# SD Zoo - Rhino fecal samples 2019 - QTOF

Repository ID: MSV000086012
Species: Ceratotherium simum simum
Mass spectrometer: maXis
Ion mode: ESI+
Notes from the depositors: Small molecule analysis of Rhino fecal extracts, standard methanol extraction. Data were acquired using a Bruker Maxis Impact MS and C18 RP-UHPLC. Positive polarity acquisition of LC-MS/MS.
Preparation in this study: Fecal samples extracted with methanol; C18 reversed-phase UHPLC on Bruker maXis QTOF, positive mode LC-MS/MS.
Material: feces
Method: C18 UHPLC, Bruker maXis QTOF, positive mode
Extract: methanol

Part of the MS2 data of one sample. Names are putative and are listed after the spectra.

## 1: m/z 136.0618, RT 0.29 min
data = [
    (119.034, 100, "C5H3N4+ (NH3 lost)"),
    (136.061, 59, "precursor"),
    (92.024, 22, "C4H2N3+ (CH4N2 lost)"),
    (118.921, 16),
    (110.035, 13),
    (94.040, 7, "C4H4N3+ (CH2N2 lost)"),
    (109.049, 6),
    (120.041, 4),
    (82.038, 3),
    (110.004, 3)
]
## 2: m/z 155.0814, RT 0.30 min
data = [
    (95.060, 100, "C5H7N2+ (C2H4O2 lost)"),
    (109.077, 23, "C6H9N2+ (CH2O2 lost)"),
    (136.929, 18),
    (110.035, 14),
    (136.014, 13),
    (96.066, 12),
    (112.041, 9),
    (118.919, 8),
    (137.071, 7, "C7H9N2O+ (H2O lost)"),
    (109.052, 7),
    (108.044, 7, "C6H6NO+ (CH5NO lost)"),
    (138.964, 6),
    (96.044, 5, "C5H6NO+ (C2H5NO lost)"),
    (107.061, 5, "C6H7N2+ (CH4O2 lost)"),
    (102.925, 4),
    (153.037, 4),
    (81.043, 4),
    (120.953, 4),
    (96.030, 4),
    (111.056, 4),
    (155.084, 4),
    (68.052, 3),
    (153.064, 3)
]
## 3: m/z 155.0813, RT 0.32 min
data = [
    (95.060, 100, "C5H7N2+ (C2H4O2 lost)"),
    (110.036, 27, "C6H6O2+•"),
    (136.014, 21),
    (109.075, 20),
    (137.071, 13, "C7H9N2O+ (H2O lost)"),
    (118.921, 12),
    (96.065, 11),
    (82.041, 10),
    (153.044, 8),
    (136.930, 7),
    (112.040, 7),
    (81.009, 7, "C3HN2O+ (C4H10O lost)"),
    (155.084, 6),
    (109.048, 5),
    (108.044, 4, "C6H6NO+ (CH5NO lost)"),
    (98.097, 4),
    (110.097, 3),
    (83.058, 3)
]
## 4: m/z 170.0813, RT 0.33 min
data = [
    (134.060, 100, "C8H8NO+ (2 H2O lost)"),
    (152.069, 26),
    (135.063, 10),
    (124.075, 10),
    (96.044, 6),
    (106.065, 5, "C7H8N+ (CH2O2 + H2O lost)")
]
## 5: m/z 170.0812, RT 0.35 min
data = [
    (134.060, 100, "C8H8NO+ (2 H2O lost)"),
    (152.070, 16, "C8H10NO2+ (H2O lost)"),
    (135.064, 14),
    (124.075, 9, "C7H10NO+ (CH2O2 lost)"),
    (106.065, 8, "C7H8N+ (CH2O2 + H2O lost)"),
    (96.044, 4),
    (123.068, 4),
    (122.060, 3),
    (94.066, 3)
]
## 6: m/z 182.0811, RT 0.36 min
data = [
    (91.054, 100, "C7H7+ (C2H5NO3 lost)"),
    (136.075, 61, "C8H10NO+ (CH2O2 lost)"),
    (119.049, 52, "C8H7O+ (CH5NO2 lost)"),
    (123.045, 34, "C7H7O2+ (C2H5NO lost)"),
    (95.049, 29, "C6H7O+ (C3H5NO2 lost)"),
    (107.049, 10, "C7H7O+ (C2H5NO2 lost)"),
    (112.039, 7),
    (92.058, 7),
    (135.090, 7),
    (120.051, 7),
    (137.077, 7),
    (108.042, 6),
    (147.045, 6, "C9H7O2+ (H2O + NH3 lost)"),
    (166.084, 5),
    (118.065, 5, "C8H8N+ (CH2O2 + H2O lost)"),
    (164.072, 5),
    (109.064, 5, "C7H9O+ (C2H3NO2 lost)"),
    (96.047, 5),
    (124.046, 5),
    (103.054, 4, "C8H7+ (CH5NO3 lost)"),
    (93.056, 4),
    (137.048, 4),
    (123.076, 4),
    (77.037, 3),
    (182.082, 3, "precursor"),
    (108.080, 3),
    (166.050, 3)
]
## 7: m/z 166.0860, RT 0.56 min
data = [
    (120.081, 100, "C8H10N+ phenylalanine immonium"),
    (103.054, 87, "C8H7+ (CH5NO2 lost)"),
    (104.057, 10),
    (121.084, 10),
    (91.055, 9, "C7H7+ benzyl/tropylium"),
    (93.070, 7, "C7H9+ (piece *Cc1ccccc1)"),
    (79.054, 5, "C6H7+ (piece *c1ccccc1)"),
    (77.038, 5),
    (105.045, 4)
]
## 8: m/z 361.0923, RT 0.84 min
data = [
    (279.065, 100, "C17H11O4+ (CH6O4 lost)"),
    (297.076, 41, "C17H13O5+ (CH2O2 + H2O lost)"),
    (251.069, 40, "C16H11O3+ (C2H6O5 lost)"),
    (325.072, 32, "C18H13O6+ (2 H2O lost)"),
    (269.082, 31, "C16H13O4+ (C2H4O4 lost)"),
    (123.043, 20, "C7H7O2+"),
    (307.062, 19, "C18H11O5+ (3 H2O lost)"),
    (280.070, 19),
    (281.080, 15, "C17H13O4+ (CH4O4 lost)"),
    (161.059, 15),
    (227.070, 13, "C14H11O3+ (C4H6O5 lost)"),
    (223.077, 11, "C15H11O2+ (C3H6O6 lost)"),
    (252.070, 10),
    (295.060, 9, "C17H11O5+ (CH6O3 lost)"),
    (211.072, 9),
    (162.059, 9),
    (137.024, 8, "C7H5O3+"),
    (326.077, 7),
    (86.096, 6),
    (236.080, 6),
    (100.075, 6),
    (298.078, 5),
    (181.064, 5, "C13H9O+ (C5H8O7 lost)"),
    (199.073, 5),
    (308.064, 5),
    (215.076, 5),
    (189.062, 5),
    (239.072, 5, "C15H11O3+ (C3H6O5 lost)"),
    (267.061, 5)
]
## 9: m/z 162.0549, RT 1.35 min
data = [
    (144.044, 100, "C9H6NO+ (H2O lost)"),
    (162.055, 33, "precursor"),
    (116.049, 24, "C8H6N+ (CH2O2 lost)"),
    (89.039, 17, "C7H5+ (C2H3NO2 lost)"),
    (145.048, 10),
    (144.079, 4)
]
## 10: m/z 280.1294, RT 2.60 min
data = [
    (165.066, 100, "C8H9N2O2+ (C5H9NO2 lost)"),
    (149.071, 64, "C8H9N2O+ (C5H9NO3 lost)"),
    (119.061, 37, "C7H7N2+ (C6H11NO4 lost)"),
    (150.054, 20, "C8H8NO2+ (C5H10N2O2 lost)"),
    (280.128, 19, "precursor"),
    (154.086, 18, "C8H12NO2+ (C5H6N2O2 lost)"),
    (152.071, 12, "C8H10NO2+ (C5H8N2O2 lost)"),
    (134.059, 11),
    (166.069, 10),
    (150.076, 10),
    (236.140, 10, "C12H18N3O2+ (CO2 lost)"),
    (148.061, 8, "C5H10NO4+ (C8H8N2 lost)"),
    (122.060, 6, "C7H8NO+ (C6H10N2O3 lost)"),
    (138.054, 5),
    (137.070, 4),
    (167.079, 4),
    (147.054, 4)
]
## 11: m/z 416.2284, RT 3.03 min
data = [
    (216.123, 100, "C10H18NO4+"),
    (159.065, 33, "C7H11O4+"),
    (202.108, 32, "C9H16NO4+"),
    (123.118, 28, "C9H15+"),
    (416.228, 15, "precursor"),
    (290.142, 13),
    (217.126, 11),
    (115.038, 9),
    (242.139, 7, "C12H20NO4+ (C8H14O4 lost)"),
    (99.044, 7, "C5H7O2+"),
    (145.050, 6, "C6H9O4+"),
    (176.093, 5, "C7H14NO4+"),
    (84.080, 5, "C5H10N+"),
    (177.057, 4),
    (123.046, 4),
    (102.088, 4),
    (100.078, 3),
    (129.103, 3)
]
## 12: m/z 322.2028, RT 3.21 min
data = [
    (164.071, 100, "C9H10NO2+ (C9H18O2 lost)"),
    (136.076, 48, "C8H10NO+ (C10H18O3 lost)"),
    (204.139, 41, "C13H18NO+ (C5H10O3 lost)"),
    (322.203, 34, "precursor"),
    (222.150, 16, "C13H20NO2+ (C5H8O2 lost)"),
    (176.144, 14, "C12H18N+ (C6H10O4 lost)"),
    (182.082, 10),
    (124.075, 9, "C7H10NO+ (C11H18O3 lost)"),
    (279.173, 7),
    (165.074, 6),
    (101.061, 6),
    (220.134, 5, "C13H18NO2+ (C5H10O2 lost)"),
    (205.141, 5),
    (304.155, 5),
    (223.151, 5),
    (122.061, 4),
    (138.092, 4),
    (137.080, 4),
    (320.187, 3),
    (233.167, 3)
]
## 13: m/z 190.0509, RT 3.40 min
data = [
    (144.045, 100, "C9H6NO+ (CH2O2 lost)"),
    (116.050, 91, "C8H6N+ (C2H2O3 lost)"),
    (162.056, 69, "C9H8NO2+ (CO lost)"),
    (89.039, 9, "C7H5+ (C3H3NO3 lost)"),
    (145.049, 8),
    (163.060, 5),
    (117.053, 5)
]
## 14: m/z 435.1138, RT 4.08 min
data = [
    (417.102, 100, "C17H12F3N8O2+ (H2O lost)"),
    (323.059, 50),
    (399.093, 43, "C17H10F3N8O+ (2 H2O lost)"),
    (107.051, 33, "C4H8FO2+"),
    (311.058, 25, "C15H8FN4O3+ (C2H6F2N4 lost)"),
    (418.106, 22),
    (402.080, 19, "C16H9F3N8O2+•"),
    (435.111, 18, "precursor"),
    (400.095, 12),
    (324.065, 10),
    (384.068, 5),
    (403.082, 5),
    (371.096, 5, "C16H10F3N8+ (CH2O2 + H2O lost)"),
    (153.020, 4),
    (401.073, 4, "C16H8F3N8O2+ (CH6O lost)"),
    (108.052, 4),
    (312.063, 4),
    (297.045, 3),
    (347.096, 3),
    (419.108, 3),
    (299.063, 3)
]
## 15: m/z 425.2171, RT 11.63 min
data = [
    (237.111, 100, "C13H17O4+ (C7H17NaO4 lost)"),
    (123.041, 48, "C5H8NaO2+"),
    (295.153, 42),
    (179.068, 38, "C8H12NaO3+"),
    (195.100, 34, "C9H16NaO3+"),
    (235.131, 31, "C12H20NaO3+ (C8H14O5 lost)"),
    (181.084, 30, "C8H14NaO3+"),
    (423.236, 25),
    (193.084, 23, "C9H14NaO3+"),
    (425.218, 21, "precursor"),
    (137.058, 18, "C6H10NaO2+"),
    (197.077, 15),
    (251.126, 15, "C12H20NaO4+ (C8H14O4 lost)"),
    (367.170, 14),
    (253.144, 13, "C14H21O4+ (C6H13NaO4 lost)"),
    (223.094, 12, "C10H16NaO4+"),
    (177.091, 12, "C11H13O2+"),
    (309.166, 12),
    (221.115, 12, "C11H18NaO3+"),
    (238.115, 11),
    (365.160, 10),
    (293.136, 10, "C14H22NaO5+ (C6H12O3 lost)"),
    (335.182, 9, "C17H28NaO5+ (C3H6O3 lost)"),
    (277.140, 9, "C14H22NaO4+ (C6H12O4 lost)"),
    (163.075, 9, "C10H11O2+"),
    (267.121, 9, "C12H20NaO5+ (C8H14O3 lost)"),
    (296.154, 9),
    (365.194, 9, "C18H30NaO6+ (C2H4O2 lost)"),
    (351.185, 8),
    (207.100, 8, "C10H16NaO3+"),
    (209.078, 8, "C9H14NaO4+"),
    (307.152, 8, "C15H24NaO5+ (C5H10O3 lost)"),
    (219.023, 7),
    (239.091, 7, "C12H15O5+ (C8H19NaO3 lost)"),
    (251.091, 7, "C11H16NaO5+ (C9H18O3 lost)"),
    (255.125, 7)
]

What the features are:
1 (136.0618): Neutral formula C5H5N5 ([M+H]+); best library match Adenine, SMILES Nc1ncnc2[nH]cnc12. Compound class: Organoheterocyclic compounds / Imidazopyrimidines.
2 (155.0814): C7H11N2O2+; most likely C7H10N2O2 as [M+H]+. No structure assigned.
3 (155.0813): C7H11N2O2+; most likely C7H10N2O2 as [M+H]+. No structure assigned.
4 (170.0813): [M+H]+ of pyridoxine (C8H11NO3); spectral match. Cc1ncc(CO)c(CO)c1O. Compound class: Organoheterocyclic compounds / Pyridines and derivatives.
5 (170.0812): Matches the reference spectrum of pyridoxine. Formula C8H11NO3, ion [M+H]+, structure Cc1ncc(CO)c(CO)c1O. Class: Organoheterocyclic compounds > Pyridines and derivatives.
6 (182.0811): Formula C9H11NO3, ion [M+H]+. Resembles Tyrosine (Oc1ccc(CC(N)C(=O)O)cc1) but not peak for peak; possibly an isomer. Could also be 3-Hydroxyphenylalanine (NC(Cc1cccc(O)c1)C(=O)O). Belongs to Carboxylic acids and derivatives.
7 (166.0860): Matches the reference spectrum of Phenylalanine. Formula C9H11NO2, ion [M+H]+, structure NC(Cc1ccccc1)C(=O)O. (Organic acids and derivatives > Carboxylic acids and derivatives)
8 (361.0923): C18H17O8+; most likely C18H16O8 as [M+H]+. No structure assigned.
9 (162.0549): C9H8NO2+; most likely C9H7NO2 as [M+H]+. No structure assigned. (p = 1.00).
Chance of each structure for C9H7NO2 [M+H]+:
- 2,4-Quinolinediol, Oc1cc(O)c2ccccc2n1 0.19
- 2,8-Quinolinediol, O=c1ccc2cccc(O)c2[nH]1 0.06
- quinoline-2,6-diol, Oc1ccc2nc(O)ccc2c1 0.04
- 7-hydroxy-1H-quinolin-2-one, O=c1ccc2ccc(O)cc2[nH]1 0.04
- other 0.67
10 (280.1294): Ion formula C13H18N3O4+; adduct and structure open.
Chance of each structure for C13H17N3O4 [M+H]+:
- Cc1ncc(CO)c(C=NN2CCCC2C(=O)O)c1O (in silico) 0.12
- other 0.88
11 (416.2284): C20H34NO8+; most likely C20H33NO8 as [M+H]+. No structure assigned. (p = 0.96).
Chance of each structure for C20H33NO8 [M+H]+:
- COC(=O)CCC(=O)OCCN1C(C)(C)CC(OC(=O)CCC(=O)O)CC1(C)C (in silico) 0.17
- other 0.83
12 (322.2028): Ion formula C18H28NO4+; adduct and structure open. (p = 0.99)
13 (190.0509): [M+H]+ of Kynurenic acid (C10H7NO3); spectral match. O=C(O)c1cc(=O)c2ccccc2[nH]1. Class: Quinolines and derivatives.
14 (435.1138): Precursor ion composition C17H14F3N8O3+; no structure assigned.
15 (425.2171): C20H34NaO8+; most likely C20H34O8 as [M+Na]+. No structure assigned.
